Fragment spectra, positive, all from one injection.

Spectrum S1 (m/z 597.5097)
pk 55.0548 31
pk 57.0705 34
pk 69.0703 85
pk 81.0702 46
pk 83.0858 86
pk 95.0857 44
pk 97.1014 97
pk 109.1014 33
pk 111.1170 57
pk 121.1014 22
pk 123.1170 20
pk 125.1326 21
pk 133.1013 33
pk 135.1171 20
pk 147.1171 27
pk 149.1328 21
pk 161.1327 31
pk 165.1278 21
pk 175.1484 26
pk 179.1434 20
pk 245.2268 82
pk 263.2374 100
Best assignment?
Composition C36H69O6+; not identified further. Class: Fatty Acyls. (p = 0.92). Eluted at 11.2 min.
Peak formulas, by exact mass: m/z 263.2374 C18H31O+; m/z 245.2268 C18H29+; m/z 179.1434 C12H19O+; m/z 175.1484 C13H19+; m/z 165.1278 C11H17O+; m/z 161.1327 C12H17+; m/z 149.1328 C11H17+; m/z 147.1171 C11H15+; m/z 135.1171 C10H15+; m/z 133.1013 C10H13+; m/z 125.1326 C9H17+; m/z 123.1170 C9H15+; m/z 111.1170 C8H15+; m/z 109.1014 C8H13+; m/z 97.1014 C7H13+; m/z 95.0857 C7H11+; m/z 83.0858 C6H11+; m/z 81.0702 C6H9+; m/z 69.0703 C5H9+; m/z 57.0705 C4H9+; m/z 55.0548 C4H7+

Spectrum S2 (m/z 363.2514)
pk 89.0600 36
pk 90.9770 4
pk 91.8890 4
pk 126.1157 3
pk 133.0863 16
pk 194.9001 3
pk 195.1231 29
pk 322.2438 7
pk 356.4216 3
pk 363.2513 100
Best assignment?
Composition C20H36NaO4+; not identified further. Another ion of the same compound would help confirm this. (p = 0.98). Eluted at 11.4 min.

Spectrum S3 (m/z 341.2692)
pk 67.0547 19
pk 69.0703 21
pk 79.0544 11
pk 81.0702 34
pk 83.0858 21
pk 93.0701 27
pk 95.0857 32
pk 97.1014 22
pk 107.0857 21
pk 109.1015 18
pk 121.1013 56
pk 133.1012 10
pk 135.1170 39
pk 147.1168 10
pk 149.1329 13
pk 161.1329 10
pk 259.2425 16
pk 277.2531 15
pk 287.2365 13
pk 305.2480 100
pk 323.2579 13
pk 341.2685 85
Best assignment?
Composition C20H37O4+; not identified further. (p = 1.00). Eluted at 11.4 min.
Peak formulas, by exact mass: m/z 341.2685 C20H37O4+ precursor; m/z 323.2579 C20H35O3+ (loss of H2O); m/z 305.2480 C20H33O2+ (loss of 2 H2O); m/z 287.2365 C20H31O+ (loss of 3 H2O); m/z 277.2531 C19H33O+ (loss of CH2O2 + H2O); m/z 259.2425 C19H31+ (loss of CH6O4); m/z 161.1329 C12H17+ (loss of C8H20O4); m/z 149.1329 C11H17+ (loss of C9H20O4); m/z 147.1168 C11H15+ (loss of C9H22O4); m/z 135.1170 C10H15+; m/z 133.1012 C10H13+; m/z 109.1015 C8H13+; m/z 107.0857 C8H11+; m/z 97.1014 C7H13+; m/z 95.0857 C7H11+; m/z 93.0701 C7H9+; m/z 83.0858 C6H11+; m/z 81.0702 C6H9+; m/z 79.0544 C6H7+; m/z 69.0703 C5H9+; m/z 67.0547 C5H7+

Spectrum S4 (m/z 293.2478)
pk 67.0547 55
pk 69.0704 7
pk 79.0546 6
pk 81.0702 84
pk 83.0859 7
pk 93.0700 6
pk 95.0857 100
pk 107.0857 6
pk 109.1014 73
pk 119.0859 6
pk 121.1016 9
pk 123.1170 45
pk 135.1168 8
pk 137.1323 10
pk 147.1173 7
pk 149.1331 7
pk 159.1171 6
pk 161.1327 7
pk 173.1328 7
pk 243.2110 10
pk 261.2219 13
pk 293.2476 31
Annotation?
Composition C19H33O2+; not identified further. (p = 1.00). Eluted at 11.5 min.
Peak formulas, by exact mass: m/z 293.2476 C19H33O2+ precursor; m/z 261.2219 C18H29O+ (loss of CH4O); m/z 243.2110 C18H27+ (loss of CH6O2); m/z 161.1327 C12H17+ (loss of C7H16O2); m/z 159.1171 C12H15+ (loss of C7H18O2); m/z 149.1331 C11H17+ (loss of C8H16O2); m/z 147.1173 C11H15+ (loss of C8H18O2); m/z 137.1323 C10H17+ (loss of C9H16O2); m/z 135.1168 C10H15+ (loss of C9H18O2); m/z 123.1170 C9H15+ (loss of C10H18O2); m/z 119.0859 C9H11+ (loss of C10H22O2); m/z 109.1014 C8H13+ (loss of C11H20O2); m/z 107.0857 C8H11+ (loss of C11H22O2); m/z 95.0857 C7H11+ (loss of C12H22O2); m/z 93.0700 C7H9+; m/z 83.0859 C6H11+; m/z 81.0702 C6H9+; m/z 79.0546 C6H7+; m/z 69.0704 C5H9+; m/z 67.0547 C5H7+

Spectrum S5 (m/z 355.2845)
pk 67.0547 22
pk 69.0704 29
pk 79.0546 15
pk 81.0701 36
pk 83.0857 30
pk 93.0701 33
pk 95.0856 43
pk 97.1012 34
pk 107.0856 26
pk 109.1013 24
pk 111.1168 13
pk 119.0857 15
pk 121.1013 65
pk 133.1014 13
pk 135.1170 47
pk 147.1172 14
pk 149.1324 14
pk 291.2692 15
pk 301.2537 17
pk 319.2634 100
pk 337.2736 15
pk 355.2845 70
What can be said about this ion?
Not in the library, but it fragments like Nephrosteranic acid (CCCCCCCCCCCC1OC(=O)C(C)C1C(=O)O) offset by +56.0626 = +C4H8. (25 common, 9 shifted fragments) Likely C21H38O4, observed as [M+H]+. Probably C4H8 more (longer chain); the site is not known. The scaffold is a hypothesis. Eluted at 11.6 min.
Peak formulas, by exact mass: m/z 355.2845 C21H39O4+ precursor; m/z 337.2736 C21H37O3+ (loss of H2O); m/z 319.2634 C21H35O2+ (loss of 2 H2O); m/z 291.2692 C20H35O+ (loss of CH2O2 + H2O); m/z 149.1324 C11H17+; m/z 147.1172 C11H15+; m/z 135.1170 C10H15+; m/z 133.1014 C10H13+; m/z 119.0857 C9H11+; m/z 111.1168 C8H15+; m/z 109.1013 C8H13+; m/z 107.0856 C8H11+; m/z 97.1012 C7H13+; m/z 95.0856 C7H11+; m/z 93.0701 C7H9+; m/z 83.0857 C6H11+; m/z 81.0701 C6H9+; m/z 79.0546 C6H7+; m/z 69.0704 C5H9+; m/z 67.0547 C5H7+

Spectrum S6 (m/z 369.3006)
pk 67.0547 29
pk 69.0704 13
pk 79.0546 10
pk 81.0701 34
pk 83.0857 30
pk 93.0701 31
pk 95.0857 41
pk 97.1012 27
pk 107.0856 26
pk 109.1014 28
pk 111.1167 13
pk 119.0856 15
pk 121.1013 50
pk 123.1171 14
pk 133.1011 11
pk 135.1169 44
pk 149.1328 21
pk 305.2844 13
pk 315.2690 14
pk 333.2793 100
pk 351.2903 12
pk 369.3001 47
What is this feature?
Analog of FA 18:2; mass difference +88.0524, +C4H8O2. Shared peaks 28, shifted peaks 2. So [M+H]+ of C22H40O4. The link is tentative. Eluted at 11.8 min.
Peak formulas, by exact mass: m/z 369.3001 C22H41O4+ precursor; m/z 351.2903 C22H39O3+ (loss of H2O); m/z 333.2793 C22H37O2+ (loss of 2 H2O); m/z 149.1328 C11H17+; m/z 135.1169 C10H15+; m/z 133.1011 C10H13+; m/z 123.1171 C9H15+; m/z 119.0856 C9H11+; m/z 111.1167 C8H15+; m/z 109.1014 C8H13+; m/z 107.0856 C8H11+; m/z 97.1012 C7H13+; m/z 95.0857 C7H11+; m/z 93.0701 C7H9+; m/z 83.0857 C6H11+; m/z 81.0701 C6H9+; m/z 69.0704 C5H9+; m/z 67.0547 C5H7+

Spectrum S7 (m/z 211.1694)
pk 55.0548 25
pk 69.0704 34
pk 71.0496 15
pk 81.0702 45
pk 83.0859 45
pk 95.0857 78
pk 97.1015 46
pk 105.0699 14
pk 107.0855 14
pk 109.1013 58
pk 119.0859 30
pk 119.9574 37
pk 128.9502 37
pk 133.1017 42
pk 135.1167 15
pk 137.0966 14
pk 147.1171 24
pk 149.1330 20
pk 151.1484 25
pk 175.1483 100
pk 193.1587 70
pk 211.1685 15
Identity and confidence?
Composition C13H23O2+; not identified further. (p = 1.00). Eluted at 11.2 min.
Peak formulas, by exact mass: m/z 211.1685 C13H23O2+ precursor; m/z 193.1587 C13H21O+ (loss of H2O); m/z 175.1483 C13H19+ (loss of 2 H2O); m/z 151.1484 C11H19+ (loss of C2H4O2); m/z 149.1330 C11H17+ (loss of C2H6O2); m/z 147.1171 C11H15+ (loss of C2H8O2); m/z 137.0966 C9H13O+ (loss of C4H10O); m/z 135.1167 C10H15+ (loss of C3H8O2); m/z 133.1017 C10H13+ (loss of C3H10O2); m/z 109.1013 C8H13+ (loss of C5H10O2); m/z 107.0855 C8H11+ (loss of C5H12O2); m/z 105.0699 C8H9+ (loss of C5H14O2); m/z 97.1015 C7H13+ (loss of C6H10O2); m/z 95.0857 C7H11+ (loss of C6H12O2); m/z 83.0859 C6H11+ (loss of C7H12O2); m/z 81.0702 C6H9+ (loss of C7H14O2); m/z 71.0496 C4H7O+ (loss of C9H16O); m/z 69.0704 C5H9+ (loss of C8H14O2); m/z 55.0548 C4H7+ (loss of C9H16O2)

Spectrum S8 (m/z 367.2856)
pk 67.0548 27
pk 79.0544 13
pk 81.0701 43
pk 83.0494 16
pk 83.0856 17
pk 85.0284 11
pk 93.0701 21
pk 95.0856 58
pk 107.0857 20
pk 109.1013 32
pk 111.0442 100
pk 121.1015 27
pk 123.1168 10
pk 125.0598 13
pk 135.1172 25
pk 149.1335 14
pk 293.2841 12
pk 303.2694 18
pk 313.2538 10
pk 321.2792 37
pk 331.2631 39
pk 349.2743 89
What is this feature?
Composition C22H39O4+; not identified further. (p = 0.99). Eluted at 11.4 min.
Peak formulas, by exact mass: m/z 349.2743 C22H37O3+ (loss of H2O); m/z 331.2631 C22H35O2+ (loss of 2 H2O); m/z 321.2792 C21H37O2+ (loss of CH2O2); m/z 313.2538 C22H33O+ (loss of 3 H2O); m/z 303.2694 C21H35O+ (loss of CH2O2 + H2O); m/z 293.2841 C20H37O+ (loss of C2H2O3); m/z 149.1335 C11H17+; m/z 135.1172 C10H15+; m/z 125.0598 C7H9O2+; m/z 123.1168 C9H15+; m/z 111.0442 C6H7O2+; m/z 109.1013 C8H13+; m/z 107.0857 C8H11+; m/z 95.0856 C7H11+; m/z 93.0701 C7H9+; m/z 85.0284 C4H5O2+; m/z 83.0856 C6H11+; m/z 83.0494 C5H7O+; m/z 81.0701 C6H9+; m/z 79.0544 C6H7+; m/z 67.0548 C5H7+

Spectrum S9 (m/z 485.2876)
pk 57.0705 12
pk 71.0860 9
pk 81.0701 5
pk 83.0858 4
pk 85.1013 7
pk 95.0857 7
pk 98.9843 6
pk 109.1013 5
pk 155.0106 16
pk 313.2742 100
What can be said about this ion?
C22H45O9P, [M+H]+: LPG 16:0 or an isomer (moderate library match). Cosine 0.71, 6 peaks. Eluted at 11.2 min.
Peak formulas, by exact mass: m/z 313.2742 C19H37O3+ (loss of C3H9O6P); m/z 155.0106 C3H8O5P+; m/z 109.1013 C8H13+

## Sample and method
Instrument: Q Exactive
Run details: extract: methanol-water 4:1; material: Lettuce; method: reverse phase C18, positive ESI, Q Exactive
Title: Burger ingredients common human diet
Tags: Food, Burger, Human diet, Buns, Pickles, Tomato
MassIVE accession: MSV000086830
